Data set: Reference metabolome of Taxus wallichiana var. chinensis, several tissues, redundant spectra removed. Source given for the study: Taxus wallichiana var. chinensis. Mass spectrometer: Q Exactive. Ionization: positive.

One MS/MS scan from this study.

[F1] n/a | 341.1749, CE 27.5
239.143 / 100 C17H19O+;
221.132 / 44 C17H17+;
206.109 / 34 C16H14+•;
151.075 / 20 C9H11O2+;
179.086 / 17 C14H11+;
341.176 / 15 C21H25O4+ precursor;
299.165 / 15 C19H23O3+ loss of C2H2O;
143.086 / 14 C11H11+;
119.086 / 13 C9H11+;
93.070 / 12 C7H9+;
169.102 / 12 C13H13+;
155.085 / 11 C12H11+;
193.101 / 11 C15H13+;
105.071 / 11 C8H9+;
211.148 / 10 C16H19+;
131.049 / 7 C9H7O+;
129.070 / 6 C10H9+;
192.094 / 6;
191.086 / 6 C15H11+;
211.113 / 6 C15H15O+;
181.101 / 6 C14H13+;
197.096 / 5 C14H13O+;
81.070 / 5 C6H9+;
91.055 / 5 C7H7+;
183.116 / 4 C14H15+;
133.064 / 4 C9H9O+;
147.080 / 4 C10H11O+;
133.101 / 4 C10H13+;
145.066 / 4 C10H9O+;
178.078 / 4;
257.155 / 4;
195.118 / 4;
205.101 / 4;
83.049 / 4;
165.070 / 4;
131.086 / 4
-> Ion formula C21H25O4+; adduct and structure open. Confidence 0.99.
